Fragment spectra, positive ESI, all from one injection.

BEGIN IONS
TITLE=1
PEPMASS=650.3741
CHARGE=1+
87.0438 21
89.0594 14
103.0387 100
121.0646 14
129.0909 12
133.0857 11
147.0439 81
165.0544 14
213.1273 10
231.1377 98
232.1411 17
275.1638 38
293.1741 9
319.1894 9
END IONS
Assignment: C31H56NO13+; most likely C31H52O13 as [M+NH4]+. No structure assigned. (p = 0.97). Retention 809 s.
Peak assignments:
m/z 87.0438 C4H7O2+
m/z 89.0594 C4H9O2+
m/z 103.0387 C4H7O3+
m/z 121.0646 C8H9O+
m/z 129.0909 C7H13O2+
m/z 133.0857 C6H13O3+
m/z 147.0439 C9H7O2+
m/z 165.0544 C9H9O3+
m/z 213.1273 C15H17O+
m/z 231.1377 C15H19O2+
m/z 275.1638 C17H23O3+
m/z 293.1741 C17H25O4+
m/z 319.1894 C19H27O4+

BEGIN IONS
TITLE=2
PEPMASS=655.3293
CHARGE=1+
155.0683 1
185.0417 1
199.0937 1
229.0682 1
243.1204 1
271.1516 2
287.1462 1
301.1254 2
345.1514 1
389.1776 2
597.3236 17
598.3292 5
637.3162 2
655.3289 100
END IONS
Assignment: C31H52NaO13+; most likely C31H52O13 as [M+Na]+. No structure assigned. (p = 0.96). Retention 810 s.
Peak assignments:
m/z 155.0683 C6H12NaO3+
m/z 185.0417 C6H10NaO5+
m/z 199.0937 C8H16NaO4+
m/z 229.0682 C8H14NaO6+
m/z 243.1204 C10H20NaO5+
m/z 271.1516 C12H24NaO5+
m/z 287.1462 C12H24NaO6+
m/z 301.1254 C12H22NaO7+
m/z 345.1514 C14H26NaO8+
m/z 389.1776 C16H30NaO9+
m/z 597.3236 C29H50NaO11+
m/z 655.3289 precursor

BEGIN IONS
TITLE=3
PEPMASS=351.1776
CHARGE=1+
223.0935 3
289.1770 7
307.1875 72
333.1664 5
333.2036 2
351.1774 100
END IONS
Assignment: C17H28NaO6+; most likely C17H28O6 as [M+Na]+. No structure assigned. (p = 0.99). Retention 814 s.
Peak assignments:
m/z 223.0935 C10H16NaO4+
m/z 289.1770 C16H26NaO3+
m/z 307.1875 C16H28NaO4+
m/z 333.1664 C17H26NaO5+
m/z 351.1774 precursor

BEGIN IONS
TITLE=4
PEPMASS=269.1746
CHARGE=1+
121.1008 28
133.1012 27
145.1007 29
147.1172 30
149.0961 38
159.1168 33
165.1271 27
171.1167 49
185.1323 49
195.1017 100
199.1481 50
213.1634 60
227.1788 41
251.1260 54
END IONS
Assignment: C15H25O4+; most likely C15H24O4 as [M+H]+. No structure assigned. (p = 0.91). Retention 814 s.
Peak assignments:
m/z 121.1008 C9H13+
m/z 133.1012 C10H13+
m/z 145.1007 C11H13+
m/z 147.1172 C11H15+
m/z 149.0961 C10H13O+
m/z 159.1168 C12H15+
m/z 165.1271 C11H17O+
m/z 171.1167 C13H15+
m/z 185.1323 C14H17+
m/z 195.1017 C11H15O3+

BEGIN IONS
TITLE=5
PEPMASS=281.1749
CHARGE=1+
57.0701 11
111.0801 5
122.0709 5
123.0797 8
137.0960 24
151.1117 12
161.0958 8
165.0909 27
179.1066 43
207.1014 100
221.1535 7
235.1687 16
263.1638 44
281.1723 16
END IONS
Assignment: Ion formula C16H25O4+; adduct and structure open. (p = 0.99). Retention 815 s.
Peak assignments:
m/z 57.0701 C4H9+
m/z 111.0801 C7H11O+
m/z 123.0797 C8H11O+
m/z 137.0960 C9H13O+
m/z 151.1117 C10H15O+
m/z 161.0958 C11H13O+
m/z 165.0909 C10H13O2+
m/z 179.1066 C11H15O2+
m/z 207.1014 C12H15O3+
m/z 221.1535 C14H21O2+
m/z 235.1687 C15H23O2+
m/z 263.1638 C16H23O3+
m/z 281.1723 precursor

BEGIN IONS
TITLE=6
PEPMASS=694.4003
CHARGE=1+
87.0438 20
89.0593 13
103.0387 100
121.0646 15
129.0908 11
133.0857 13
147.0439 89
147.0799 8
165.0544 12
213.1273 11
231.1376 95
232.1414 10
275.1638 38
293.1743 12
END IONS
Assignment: C33H60NO14+; most likely C33H56O14 as [M+NH4]+. No structure assigned. (p = 0.95). Retention 817 s.
Peak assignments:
m/z 87.0438 C4H7O2+
m/z 89.0593 C4H9O2+
m/z 103.0387 C4H7O3+
m/z 121.0646 C8H9O+
m/z 129.0908 C7H13O2+
m/z 133.0857 C6H13O3+
m/z 147.0439 C9H7O2+
m/z 147.0799 C10H11O+
m/z 165.0544 C9H9O3+
m/z 213.1273 C15H17O+
m/z 231.1376 C15H19O2+
m/z 275.1638 C17H23O3+
m/z 293.1743 C17H25O4+

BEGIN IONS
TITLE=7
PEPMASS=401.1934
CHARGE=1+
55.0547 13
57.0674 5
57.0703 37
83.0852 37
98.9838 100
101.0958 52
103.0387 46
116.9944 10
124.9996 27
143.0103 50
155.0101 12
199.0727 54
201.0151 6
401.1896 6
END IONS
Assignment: C16H34O9P+; most likely C16H33O9P as [M+H]+. No structure assigned. Class: Organic phosphoric acids and derivatives. (p = 0.95). Retention 821 s.
Possible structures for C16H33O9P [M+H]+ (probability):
CCCCOCCOP(=O)(OCCOCCCC)OCCOCC(=O)O (in silico) (0.19)
not listed (0.81)
Peak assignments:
m/z 55.0547 C4H7+
m/z 57.0703 C4H9+
m/z 83.0852 C6H11+
m/z 98.9838 H4O4P+
m/z 101.0958 C6H13O+
m/z 103.0387 C4H7O3+
m/z 124.9996 C2H6O4P+
m/z 143.0103 C2H8O5P+
m/z 155.0101 C3H8O5P+
m/z 199.0727 C6H16O5P+
m/z 201.0151 C4H10O7P+
m/z 401.1896 precursor

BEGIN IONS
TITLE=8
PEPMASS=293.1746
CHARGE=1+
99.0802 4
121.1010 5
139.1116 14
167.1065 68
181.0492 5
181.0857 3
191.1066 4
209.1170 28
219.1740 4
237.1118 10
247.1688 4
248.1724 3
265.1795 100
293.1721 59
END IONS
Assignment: Unknown. Retention 823 s.

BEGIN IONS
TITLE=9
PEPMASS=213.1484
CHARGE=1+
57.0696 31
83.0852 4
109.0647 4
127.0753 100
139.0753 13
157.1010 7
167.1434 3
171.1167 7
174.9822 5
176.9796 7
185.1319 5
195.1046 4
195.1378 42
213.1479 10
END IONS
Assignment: Ion formula C12H21O3+; adduct and structure open. (p = 1.00). Retention 828 s.
Peak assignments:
m/z 57.0696 C4H9+
m/z 127.0753 C7H11O2+
m/z 139.0753 C8H11O2+
m/z 195.1378 C12H19O2+
m/z 213.1479 precursor

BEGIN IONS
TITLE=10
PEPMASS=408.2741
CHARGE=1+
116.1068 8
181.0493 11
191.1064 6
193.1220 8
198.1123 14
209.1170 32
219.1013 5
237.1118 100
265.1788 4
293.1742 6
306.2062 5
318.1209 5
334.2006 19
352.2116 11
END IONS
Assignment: C23H38NO5+; most likely C23H37NO5 as [M+H]+. No structure assigned. (p = 0.97). Retention 829 s.
Peak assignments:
m/z 116.1068 C6H14NO+
m/z 181.0493 C9H9O4+
m/z 191.1064 C12H15O2+
m/z 193.1220 C12H17O2+
m/z 198.1123 C10H16NO3+
m/z 209.1170 C12H17O3+
m/z 219.1013 C13H15O3+
m/z 237.1118 C13H17O4+
m/z 265.1788 C16H25O3+
m/z 293.1742 C17H25O4+
m/z 306.2062 C18H28NO3+
m/z 334.2006 C19H28NO4+
m/z 352.2116 C19H30NO5+

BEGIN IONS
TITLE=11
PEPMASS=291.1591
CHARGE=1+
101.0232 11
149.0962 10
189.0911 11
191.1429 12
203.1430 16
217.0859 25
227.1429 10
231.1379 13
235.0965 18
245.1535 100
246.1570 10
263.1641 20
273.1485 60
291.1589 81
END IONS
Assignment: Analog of Terrecyclic Acid (C=C1C(=O)CC2C3CCC(C(=O)O)C12CC3(C)C); mass difference +42.0106, +C2H2O. (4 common, 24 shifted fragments) So [M+H]+ of C17H22O4. Suggests an acetyl group added. The link is tentative. Retention 834 s.
Peak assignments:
m/z 149.0962 C10H13O+
m/z 189.0911 C12H13O2+
m/z 203.1430 C14H19O+
m/z 217.0859 C13H13O3+
m/z 227.1429 C16H19O+
m/z 231.1379 C15H19O2+
m/z 235.0965 C13H15O4+
m/z 245.1535 C16H21O2+
m/z 263.1641 C16H23O3+
m/z 273.1485 C17H21O3+
m/z 291.1589 precursor

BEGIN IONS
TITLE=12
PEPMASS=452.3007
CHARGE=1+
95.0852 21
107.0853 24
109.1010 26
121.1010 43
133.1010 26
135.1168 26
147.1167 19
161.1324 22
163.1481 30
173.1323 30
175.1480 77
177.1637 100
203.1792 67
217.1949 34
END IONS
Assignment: Ion formula C25H42NO6+; adduct and structure open. (p = 1.00). Retention 835 s.
Peak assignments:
m/z 95.0852 C7H11+
m/z 107.0853 C8H11+
m/z 109.1010 C8H13+
m/z 121.1010 C9H13+
m/z 133.1010 C10H13+
m/z 135.1168 C10H15+
m/z 147.1167 C11H15+
m/z 161.1324 C12H17+
m/z 163.1481 C12H19+
m/z 173.1323 C13H17+
m/z 175.1480 C13H19+
m/z 177.1637 C13H21+
m/z 203.1792 C15H23+
m/z 217.1949 C16H25+

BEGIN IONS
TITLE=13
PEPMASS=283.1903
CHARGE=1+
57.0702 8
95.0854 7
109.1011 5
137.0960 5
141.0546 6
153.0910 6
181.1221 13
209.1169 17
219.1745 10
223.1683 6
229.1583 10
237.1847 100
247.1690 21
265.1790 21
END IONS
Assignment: C16H27O4+; most likely C16H26O4 as [M+H]+. No structure assigned. (p = 0.95). Retention 841 s.
Peak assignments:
m/z 57.0702 C4H9+
m/z 95.0854 C7H11+
m/z 109.1011 C8H13+
m/z 137.0960 C9H13O+
m/z 141.0546 C7H9O3+
m/z 153.0910 C9H13O2+
m/z 181.1221 C11H17O2+
m/z 209.1169 C12H17O3+
m/z 219.1745 C15H23O+
m/z 223.1683 C14H23O2+
m/z 229.1583 C16H21O+
m/z 237.1847 C15H25O2+
m/z 247.1690 C16H23O2+
m/z 265.1790 C16H25O3+

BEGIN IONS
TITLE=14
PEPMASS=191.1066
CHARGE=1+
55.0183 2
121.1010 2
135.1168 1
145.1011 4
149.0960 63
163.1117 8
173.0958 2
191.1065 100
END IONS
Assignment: Ion formula C12H15O2+; adduct and structure open. (p = 1.00). Retention 844 s.
Peak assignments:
m/z 145.1011 C11H13+
m/z 149.0960 C10H13O+
m/z 163.1117 C11H15O+
m/z 191.1065 precursor

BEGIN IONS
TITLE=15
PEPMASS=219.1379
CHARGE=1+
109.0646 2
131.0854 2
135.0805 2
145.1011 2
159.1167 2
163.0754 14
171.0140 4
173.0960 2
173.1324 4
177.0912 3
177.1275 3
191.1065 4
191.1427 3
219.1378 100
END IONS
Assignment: Ion formula C14H19O2+; adduct and structure open. (p = 1.00). Retention 846 s.
Peak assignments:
m/z 109.0646 C7H9O+
m/z 131.0854 C10H11+
m/z 135.0805 C9H11O+
m/z 145.1011 C11H13+
m/z 159.1167 C12H15+
m/z 163.0754 C10H11O2+
m/z 173.0960 C12H13O+
m/z 173.1324 C13H17+
m/z 177.0912 C11H13O2+
m/z 177.1275 C12H17O+
m/z 191.1065 C12H15O2+
m/z 191.1427 C13H19O+
m/z 219.1378 precursor

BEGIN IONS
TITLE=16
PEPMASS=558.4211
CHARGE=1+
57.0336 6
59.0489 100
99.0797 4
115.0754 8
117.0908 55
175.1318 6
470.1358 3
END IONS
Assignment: PPG (9), CC(O)COC(C)COC(C)COC(C)COC(C)COC(C)COC(C)COC(C)COC(C)CO; C27H56O10, [M+NH4]+. No standard was run. (p = 0.97). Retention 847 s.
Possible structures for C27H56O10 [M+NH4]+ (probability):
PPG (9), CC(O)COC(C)COC(C)COC(C)COC(C)COC(C)COC(C)COC(C)COC(C)CO (0.97)
not listed (0.03)
Peak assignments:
m/z 57.0336 C3H5O+
m/z 59.0489 C3H7O+
m/z 99.0797 C6H11O+
m/z 115.0754 C6H11O2+
m/z 117.0908 C6H13O2+
m/z 175.1318 C9H19O3+

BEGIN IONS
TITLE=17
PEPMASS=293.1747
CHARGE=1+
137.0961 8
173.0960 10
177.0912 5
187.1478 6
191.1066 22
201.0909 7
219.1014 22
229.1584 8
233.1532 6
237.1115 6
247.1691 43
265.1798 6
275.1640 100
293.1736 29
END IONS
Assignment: Ion formula C17H25O4+; adduct and structure open. (p = 1.00). Retention 848 s.
Peak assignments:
m/z 137.0961 C9H13O+
m/z 173.0960 C12H13O+
m/z 177.0912 C11H13O2+
m/z 187.1478 C14H19+
m/z 191.1066 C12H15O2+
m/z 219.1014 C13H15O3+
m/z 229.1584 C16H21O+
m/z 233.1532 C15H21O2+
m/z 237.1115 C13H17O4+
m/z 247.1691 C16H23O2+
m/z 265.1798 C16H25O3+
m/z 275.1640 C17H23O3+
m/z 293.1736 precursor

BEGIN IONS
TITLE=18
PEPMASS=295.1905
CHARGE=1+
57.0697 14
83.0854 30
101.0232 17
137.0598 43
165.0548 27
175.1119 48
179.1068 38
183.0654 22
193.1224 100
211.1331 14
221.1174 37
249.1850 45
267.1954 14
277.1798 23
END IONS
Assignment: Ion formula C17H27O4+; adduct and structure open. (p = 0.99). Retention 855 s.
Peak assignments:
m/z 57.0697 C4H9+
m/z 83.0854 C6H11+
m/z 101.0232 C4H5O3+
m/z 137.0598 C8H9O2+
m/z 165.0548 C9H9O3+
m/z 175.1119 C12H15O+
m/z 179.1068 C11H15O2+
m/z 183.0654 C9H11O4+
m/z 193.1224 C12H17O2+
m/z 211.1331 C12H19O3+
m/z 221.1174 C13H17O3+
m/z 249.1850 C16H25O2+
m/z 267.1954 C16H27O3+
m/z 277.1798 C17H25O3+

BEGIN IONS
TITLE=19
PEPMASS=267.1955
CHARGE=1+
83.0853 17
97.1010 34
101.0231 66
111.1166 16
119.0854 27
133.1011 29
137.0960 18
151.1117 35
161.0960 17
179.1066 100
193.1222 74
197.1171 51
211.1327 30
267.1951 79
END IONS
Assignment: Ion formula C16H27O3+; adduct and structure open. (p = 1.00). Retention 858 s.
Peak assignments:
m/z 83.0853 C6H11+
m/z 97.1010 C7H13+
m/z 101.0231 C4H5O3+
m/z 111.1166 C8H15+
m/z 119.0854 C9H11+
m/z 133.1011 C10H13+
m/z 137.0960 C9H13O+
m/z 151.1117 C10H15O+
m/z 179.1066 C11H15O2+
m/z 193.1222 C12H17O2+
m/z 197.1171 C11H17O3+
m/z 211.1327 C12H19O3+
m/z 267.1951 precursor

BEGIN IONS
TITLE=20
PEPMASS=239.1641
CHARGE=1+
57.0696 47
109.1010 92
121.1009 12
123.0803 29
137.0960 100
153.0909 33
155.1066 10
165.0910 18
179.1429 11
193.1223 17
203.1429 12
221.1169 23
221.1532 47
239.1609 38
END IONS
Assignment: Ion formula C14H23O3+; adduct and structure open. (p = 1.00). Retention 866 s.
Peak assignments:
m/z 57.0696 C4H9+
m/z 109.1010 C8H13+
m/z 121.1009 C9H13+
m/z 123.0803 C8H11O+
m/z 137.0960 C9H13O+
m/z 153.0909 C9H13O2+
m/z 155.1066 C9H15O2+
m/z 165.0910 C10H13O2+
m/z 179.1429 C12H19O+
m/z 193.1223 C12H17O2+
m/z 203.1429 C14H19O+
m/z 221.1532 C14H21O2+

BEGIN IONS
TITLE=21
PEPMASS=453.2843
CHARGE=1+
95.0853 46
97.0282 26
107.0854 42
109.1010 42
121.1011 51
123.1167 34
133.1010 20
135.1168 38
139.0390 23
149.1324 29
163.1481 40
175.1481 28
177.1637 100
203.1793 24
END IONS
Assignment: Ion formula C25H41O7+; adduct and structure open. (p = 0.93). Retention 867 s.
Peak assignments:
m/z 95.0853 C7H11+
m/z 97.0282 C5H5O2+
m/z 107.0854 C8H11+
m/z 109.1010 C8H13+
m/z 121.1011 C9H13+
m/z 123.1167 C9H15+
m/z 133.1010 C10H13+
m/z 135.1168 C10H15+
m/z 139.0390 C7H7O3+
m/z 149.1324 C11H17+
m/z 163.1481 C12H19+
m/z 175.1481 C13H19+
m/z 177.1637 C13H21+
m/z 203.1793 C15H23+

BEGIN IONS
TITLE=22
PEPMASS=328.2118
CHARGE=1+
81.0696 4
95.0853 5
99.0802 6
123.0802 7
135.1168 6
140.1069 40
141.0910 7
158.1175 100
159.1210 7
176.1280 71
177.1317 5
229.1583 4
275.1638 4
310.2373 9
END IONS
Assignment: Ion formula C17H30NO5+; adduct and structure open. (p = 0.96). Retention 870 s.
Peak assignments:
m/z 95.0853 C7H11+
m/z 99.0802 C6H11O+
m/z 123.0802 C8H11O+
m/z 135.1168 C10H15+
m/z 140.1069 C8H14NO+
m/z 141.0910 C8H13O2+
m/z 158.1175 C8H16NO2+
m/z 176.1280 C8H18NO3+

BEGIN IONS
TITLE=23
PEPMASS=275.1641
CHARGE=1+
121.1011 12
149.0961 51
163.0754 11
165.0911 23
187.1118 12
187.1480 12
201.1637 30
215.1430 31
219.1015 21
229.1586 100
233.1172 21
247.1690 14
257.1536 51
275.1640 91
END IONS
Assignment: Level 3: related to the [M+H]+ ion of Terrecyclic Acid, C=C1C(=O)CC2C3CCC(C(=O)O)C12CC3(C)C, with +C2H2 (+26.0157 Da). (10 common, 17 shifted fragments) Formula C17H22O3, [M+H]+. The formula is firmer than the structure. Retention 873 s.
Peak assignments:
m/z 121.1011 C9H13+
m/z 149.0961 C10H13O+
m/z 165.0911 C10H13O2+
m/z 187.1118 C13H15O+
m/z 187.1480 C14H19+
m/z 201.1637 C15H21+
m/z 215.1430 C15H19O+
m/z 219.1015 C13H15O3+
m/z 229.1586 C16H21O+
m/z 247.1690 C16H23O2+
m/z 257.1536 C17H21O2+
m/z 275.1640 precursor

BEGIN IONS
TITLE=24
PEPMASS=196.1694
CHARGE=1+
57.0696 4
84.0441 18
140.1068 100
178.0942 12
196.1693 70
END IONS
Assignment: C12H22NO+; most likely C12H21NO as [M+H]+. No structure assigned. (p = 0.93). Retention 874 s.
Peak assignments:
m/z 84.0441 C4H6NO+
m/z 140.1068 C8H14NO+
m/z 196.1693 precursor

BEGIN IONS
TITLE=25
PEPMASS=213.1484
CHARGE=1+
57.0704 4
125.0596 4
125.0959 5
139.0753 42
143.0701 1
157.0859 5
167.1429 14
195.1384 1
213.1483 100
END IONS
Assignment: Ion formula C12H21O3+; adduct and structure open. (p = 1.00). Retention 877 s.
Peak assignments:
m/z 57.0704 C4H9+
m/z 125.0596 C7H9O2+
m/z 125.0959 C8H13O+
m/z 139.0753 C8H11O2+
m/z 157.0859 C8H13O3+
m/z 167.1429 C11H19O+
m/z 213.1483 precursor

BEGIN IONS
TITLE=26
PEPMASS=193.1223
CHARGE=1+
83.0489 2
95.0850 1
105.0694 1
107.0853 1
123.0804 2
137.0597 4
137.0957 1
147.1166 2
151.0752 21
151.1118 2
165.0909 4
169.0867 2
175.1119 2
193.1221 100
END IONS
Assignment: Ion formula C12H17O2+; adduct and structure open. (p = 1.00). Retention 879 s.
Peak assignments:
m/z 83.0489 C5H7O+
m/z 95.0850 C7H11+
m/z 105.0694 C8H9+
m/z 107.0853 C8H11+
m/z 123.0804 C8H11O+
m/z 137.0597 C8H9O2+
m/z 137.0957 C9H13O+
m/z 147.1166 C11H15+
m/z 151.0752 C9H11O2+
m/z 151.1118 C10H15O+
m/z 165.0909 C10H13O2+
m/z 175.1119 C12H15O+
m/z 193.1221 precursor

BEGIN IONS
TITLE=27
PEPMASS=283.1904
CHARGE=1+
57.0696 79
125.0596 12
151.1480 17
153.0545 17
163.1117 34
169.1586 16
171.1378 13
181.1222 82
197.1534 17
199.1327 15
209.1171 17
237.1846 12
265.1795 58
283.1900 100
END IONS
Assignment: Ion formula C16H27O4+; adduct and structure open. (p = 0.93). Retention 885 s.
Peak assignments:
m/z 57.0696 C4H9+
m/z 125.0596 C7H9O2+
m/z 151.1480 C11H19+
m/z 153.0545 C8H9O3+
m/z 163.1117 C11H15O+
m/z 169.1586 C11H21O+
m/z 171.1378 C10H19O2+
m/z 181.1222 C11H17O2+
m/z 197.1534 C12H21O2+
m/z 199.1327 C11H19O3+
m/z 209.1171 C12H17O3+
m/z 237.1846 C15H25O2+
m/z 265.1795 C16H25O3+
m/z 283.1900 precursor

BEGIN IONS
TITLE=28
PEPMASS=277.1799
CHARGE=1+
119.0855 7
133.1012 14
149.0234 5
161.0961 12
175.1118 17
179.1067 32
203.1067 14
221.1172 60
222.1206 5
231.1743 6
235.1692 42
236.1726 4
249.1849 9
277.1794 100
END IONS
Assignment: Ion formula C17H25O3+; adduct and structure open. (p = 1.00). Retention 892 s.
Peak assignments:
m/z 119.0855 C9H11+
m/z 133.1012 C10H13+
m/z 149.0234 C8H5O3+
m/z 161.0961 C11H13O+
m/z 175.1118 C12H15O+
m/z 179.1067 C11H15O2+
m/z 203.1067 C13H15O2+
m/z 221.1172 C13H17O3+
m/z 231.1743 C16H23O+
m/z 235.1692 C15H23O2+
m/z 249.1849 C16H25O2+
m/z 277.1794 precursor

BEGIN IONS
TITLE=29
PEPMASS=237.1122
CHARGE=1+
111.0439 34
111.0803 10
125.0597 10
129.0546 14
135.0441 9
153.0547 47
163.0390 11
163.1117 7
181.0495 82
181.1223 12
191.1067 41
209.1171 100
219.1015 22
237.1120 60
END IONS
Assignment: Ion formula C13H17O4+; adduct and structure open. (p = 0.99). Retention 896 s.
Peak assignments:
m/z 111.0439 C6H7O2+
m/z 111.0803 C7H11O+
m/z 125.0597 C7H9O2+
m/z 129.0546 C6H9O3+
m/z 135.0441 C8H7O2+
m/z 153.0547 C8H9O3+
m/z 163.0390 C9H7O3+
m/z 163.1117 C11H15O+
m/z 181.0495 C9H9O4+
m/z 181.1223 C11H17O2+
m/z 191.1067 C12H15O2+
m/z 209.1171 C12H17O3+
m/z 219.1015 C13H15O3+
m/z 237.1120 precursor

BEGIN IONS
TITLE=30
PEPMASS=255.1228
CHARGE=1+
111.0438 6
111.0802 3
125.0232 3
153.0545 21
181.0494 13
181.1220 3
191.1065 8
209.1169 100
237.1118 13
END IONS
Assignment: C13H19O5+; most likely C13H18O5 as [M+H]+. No structure assigned. (p = 0.96). Retention 897 s.
Possible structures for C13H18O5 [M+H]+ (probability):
CC(=O)C(CC(=O)O)C1=C(O)CC(C)(C)CC1=O (0.26)
CC1(C)CC(=O)C(=C(O)CCCC(=O)O)C(=O)C1 (0.22)
CC1(C)CC2(C)CC(=O)C1C(C(=O)O)C2C(=O)O (0.09)
not listed (0.43)
Peak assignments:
m/z 111.0438 C6H7O2+
m/z 153.0545 C8H9O3+
m/z 181.0494 C9H9O4+
m/z 191.1065 C12H15O2+
m/z 209.1169 C12H17O3+
m/z 237.1118 C13H17O4+

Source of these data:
Source: Ostreopsis
Instrument: LTQ Orbitrap Elite
Run details: extract: PPL solid phase extraction at pH 8; material: culture supernatant
Data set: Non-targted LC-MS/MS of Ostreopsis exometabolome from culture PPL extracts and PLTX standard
